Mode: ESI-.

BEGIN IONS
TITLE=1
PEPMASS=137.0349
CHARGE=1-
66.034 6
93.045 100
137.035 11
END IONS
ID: Composition C6H5N2O2-; not identified further. Confidence 1.00. Eluted at 1.1 min. Energy setting: 57.
Assigned peaks: 137.035 C6H5N2O2- precursor | 93.045 C5H5N2- | 66.034 C4H4N-

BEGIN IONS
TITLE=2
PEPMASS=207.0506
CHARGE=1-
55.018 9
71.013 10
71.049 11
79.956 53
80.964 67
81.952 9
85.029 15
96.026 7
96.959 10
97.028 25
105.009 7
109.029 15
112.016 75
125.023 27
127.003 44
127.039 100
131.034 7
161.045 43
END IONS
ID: Composition C7H11O7-; not identified further. Confidence 0.92. Eluted at 0.8 min. Energy setting: 57.
Assigned peaks: 161.045 C6H9O5- | 131.034 C5H7O4- | 127.039 C6H7O3- | 127.003 C5H3O4- | 125.023 C6H5O3- | 109.029 C6H5O2- | 97.028 C5H5O2- | 85.029 C4H5O2- | 71.049 C4H7O- | 71.013 C3H3O2- | 55.018 C3H3O-

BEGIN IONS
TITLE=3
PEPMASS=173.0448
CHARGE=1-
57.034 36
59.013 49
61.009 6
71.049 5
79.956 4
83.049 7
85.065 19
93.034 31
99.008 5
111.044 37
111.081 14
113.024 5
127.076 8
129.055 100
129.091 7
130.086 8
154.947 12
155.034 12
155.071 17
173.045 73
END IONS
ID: Composition C7H9O5-; not identified further. Confidence 0.92. Eluted at 1.0 min. Energy setting: 57.
Assigned peaks: 173.045 C7H9O5- precursor | 155.034 C7H7O4- | 129.055 C6H9O3- | 113.024 C5H5O3- | 111.044 C6H7O2- | 99.008 C4H3O3- | 93.034 C6H5O- | 85.065 C5H9O- | 83.049 C5H7O- | 71.049 C4H7O- | 59.013 C2H3O2- | 57.034 C3H5O-

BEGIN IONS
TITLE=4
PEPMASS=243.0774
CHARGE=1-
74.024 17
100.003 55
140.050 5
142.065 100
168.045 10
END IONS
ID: Composition C13H11N2O3-; not identified further. Confidence 1.00. Eluted at 1.0 min. Energy setting: 57.
Assigned peaks: 168.045 C11H6NO- | 142.065 C10H8N- | 140.050 C10H6N- | 100.003 C3H2NO3- | 74.024 C2H4NO2-

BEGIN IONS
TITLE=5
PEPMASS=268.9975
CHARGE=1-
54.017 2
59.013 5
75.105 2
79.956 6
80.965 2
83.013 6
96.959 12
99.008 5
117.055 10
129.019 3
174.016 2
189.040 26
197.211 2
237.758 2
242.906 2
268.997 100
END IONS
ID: Likely formula C6H8O7S ([M+HCOO]-, ion C7H9O9S-). This ion alone may not settle the call. Confidence 0.92. Eluted at 1.0 min. Energy setting: 57.
Assigned peaks: 268.997 C7H9O9S- precursor | 189.040 C7H9O6- | 129.019 C5H5O4- | 117.055 C5H9O3- | 99.008 C4H3O3- | 96.959 HO4S- | 83.013 C4H3O2- | 80.965 HO3S- | 59.013 C2H3O2-

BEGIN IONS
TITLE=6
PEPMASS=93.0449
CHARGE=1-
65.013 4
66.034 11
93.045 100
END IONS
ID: Composition C5H5N2-; not identified further. May be an in-source fragment. Confidence 0.92. Eluted at 1.1 min. Energy setting: 57.
Assigned peaks: 93.045 C5H5N2- precursor | 66.034 C4H4N- | 65.013 C3HN2-

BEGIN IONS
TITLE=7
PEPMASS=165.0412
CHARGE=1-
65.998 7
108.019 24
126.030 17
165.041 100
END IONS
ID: Composition C6H5N4O2-; not identified further. Confidence 0.91. Eluted at 1.0 min. Energy setting: 57.
Assigned peaks: 165.041 C6H5N4O2- precursor | 126.030 C4H4N3O2- | 108.019 C4H2N3O- | 65.998 C3NO-

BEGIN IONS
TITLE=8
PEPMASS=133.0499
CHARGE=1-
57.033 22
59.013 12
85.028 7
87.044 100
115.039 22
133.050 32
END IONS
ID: Composition C5H9O4-; not identified further. Confidence 0.92. Eluted at 1.1 min. Energy setting: 57.
Assigned peaks: 133.050 C5H9O4- precursor | 115.039 C5H7O3- | 87.044 C4H7O2- | 85.028 C4H5O2- | 59.013 C2H3O2- | 57.033 C3H5O-

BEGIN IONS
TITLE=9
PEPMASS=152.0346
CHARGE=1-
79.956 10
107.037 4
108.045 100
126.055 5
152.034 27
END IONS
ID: Likely formula C7H7NO3 ([M-H]-, ion C7H6NO3-). Confidence 0.99. Eluted at 1.0 min. Energy setting: 57.
Structure candidates for C7H7NO3 [M-H]-, most likely first: 3-amino-5-hydroxybenzoic acid, Nc1cc(O)cc(C(=O)O)c1 13% | 1-Methyl-6-oxo-1,6-dihydropyridine-3-carboxylic acid, Cn1cc(C(=O)O)ccc1=O 9% | 7-oxo-1-azabicyclo[3.2.0]hept-2-ene-3-carboxylic acid, O=C(O)C1=CN2C(=O)CC2C1 3% | not listed 75%
Assigned peaks: 152.034 C7H6NO3- precursor | 108.045 C6H6NO-

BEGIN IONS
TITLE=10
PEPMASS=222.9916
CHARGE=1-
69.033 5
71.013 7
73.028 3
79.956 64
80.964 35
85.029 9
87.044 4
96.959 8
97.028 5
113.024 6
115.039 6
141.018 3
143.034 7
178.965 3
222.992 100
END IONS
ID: Composition C6H7O7S-; not identified further. Confidence 1.00. Eluted at 1.1 min. Energy setting: 57.
Assigned peaks: 222.992 C6H7O7S- precursor | 178.965 C4H3O6S- | 143.034 C6H7O4- | 141.018 C6H5O4- | 115.039 C5H7O3- | 113.024 C5H5O3- | 97.028 C5H5O2- | 96.959 HO4S- | 87.044 C4H7O2- | 85.029 C4H5O2- | 80.964 HO3S- | 73.028 C3H5O2- | 71.013 C3H3O2- | 69.033 C4H5O-

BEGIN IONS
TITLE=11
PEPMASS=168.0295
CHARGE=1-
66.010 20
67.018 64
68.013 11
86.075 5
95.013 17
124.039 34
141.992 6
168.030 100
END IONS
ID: N-(2-furoyl)glycine, C7H7NO4, [M-H]-, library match (level 2). SMILES O=C(O)CNC(=O)c1ccco1. (Organic acids and derivatives > Carboxylic acids and derivatives). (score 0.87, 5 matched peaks). Eluted at 1.0 min. Energy setting: 57.
Assigned peaks: 168.030 C7H6NO4- precursor | 124.039 C6H6NO2- | 95.013 C5H3O2- (*C(=O)c1ccco1) | 68.013 C3H2NO- | 67.018 C4H3O- (*c1ccco1)

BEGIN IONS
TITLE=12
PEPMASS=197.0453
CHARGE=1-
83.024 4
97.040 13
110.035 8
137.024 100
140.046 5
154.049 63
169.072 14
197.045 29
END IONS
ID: Composition C9H9O5-; not identified further. Confidence 1.00. Eluted at 1.2 min. Energy setting: 57.
Assigned peaks: 197.045 C9H9O5- precursor | 137.024 C7H5O3-

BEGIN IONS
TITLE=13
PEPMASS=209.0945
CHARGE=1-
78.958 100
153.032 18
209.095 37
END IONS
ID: Likely formula C8H19O4P ([M-H]-, ion C8H18O4P-). Class: Organic phosphoric acids and derivatives. Confidence 0.98. Eluted at 1.1 min. Energy setting: 57.
Structure candidates for C8H19O4P [M-H]-, most likely first: ditert-butyl hydrogen phosphate, CC(C)(C)OP(=O)(O)OC(C)(C)C 18% | Di-n-butyl phosphate, CCCCOP(=O)(O)OCCCC 18% | not listed 64%
Assigned peaks: 209.095 C8H18O4P- precursor | 153.032 C4H10O4P- | 78.958 O3P-

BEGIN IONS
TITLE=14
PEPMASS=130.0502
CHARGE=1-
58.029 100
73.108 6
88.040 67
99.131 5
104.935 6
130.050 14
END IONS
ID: Likely formula C5H9NO3 ([M-H]-, ion C5H8NO3-). Class: Carboxylic acids and derivatives. Confidence 0.98. Eluted at 0.8 min. Energy setting: 57.
Structure candidates for C5H9NO3 [M-H]-, most likely first: N-acetylalanine, CC(=O)NC(C)C(=O)O 44% | N-Acetyl-beta-alanine, CC(=O)NCCC(=O)O 24% | not listed 32%
Assigned peaks: 130.050 C5H8NO3- precursor | 88.040 C3H6NO2- | 58.029 C2H4NO-

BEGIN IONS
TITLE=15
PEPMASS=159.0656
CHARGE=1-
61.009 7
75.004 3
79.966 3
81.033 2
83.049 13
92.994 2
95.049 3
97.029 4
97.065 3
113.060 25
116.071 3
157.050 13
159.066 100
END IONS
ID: Composition C7H11O4-; not identified further. Confidence 0.91. Eluted at 1.1 min. Energy setting: 57.
Assigned peaks: 159.066 C7H11O4- precursor | 113.060 C6H9O2- | 97.065 C6H9O- | 97.029 C5H5O2- | 95.049 C6H7O- | 83.049 C5H7O- | 81.033 C5H5O-

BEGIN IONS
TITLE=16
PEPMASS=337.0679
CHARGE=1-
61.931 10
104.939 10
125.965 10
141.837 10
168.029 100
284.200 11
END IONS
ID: Composition C14H13N2O8-; not identified further. Class: Carboxylic acids and derivatives. This ion alone may not settle the call. Confidence 0.98. Eluted at 1.0 min. Energy setting: 57.
Assigned peaks: 168.029 C7H6NO4-

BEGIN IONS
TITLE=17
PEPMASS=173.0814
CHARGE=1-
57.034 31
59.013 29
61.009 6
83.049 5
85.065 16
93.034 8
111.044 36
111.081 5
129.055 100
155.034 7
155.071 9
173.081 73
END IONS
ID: Composition C8H13O4-; not identified further. Confidence 0.97. Eluted at 0.9 min. Energy setting: 57.
Assigned peaks: 173.081 C8H13O4- precursor | 155.071 C8H11O3- | 129.055 C6H9O3- | 111.081 C7H11O- | 111.044 C6H7O2- | 93.034 C6H5O- | 85.065 C5H9O- | 83.049 C5H7O- | 59.013 C2H3O2- | 57.034 C3H5O-

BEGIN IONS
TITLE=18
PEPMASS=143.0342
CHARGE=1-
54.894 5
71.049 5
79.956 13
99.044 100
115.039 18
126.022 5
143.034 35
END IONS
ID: Likely formula C6H8O4 ([M-H]-, ion C6H7O4-). Confidence 0.98. Eluted at 1.0 min. Energy setting: 57.
Structure candidates for C6H8O4 [M-H]-, most likely first: Lactide, CC1OC(=O)C(C)OC1=O 23% | not listed 77%
Assigned peaks: 143.034 C6H7O4- precursor | 115.039 C5H7O3- | 99.044 C5H7O2- | 71.049 C4H7O-

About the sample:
MS platform: Thermo Q Exactive HF hybrid Orbitrap
Run type: medium control
Medium: Brain Heart Infusion
Material: bacterial growth medium
Sample: chromatography: HILIC; ACQUITY UPLC BEH Amide (150 x 2.1mm,1.7um)
Data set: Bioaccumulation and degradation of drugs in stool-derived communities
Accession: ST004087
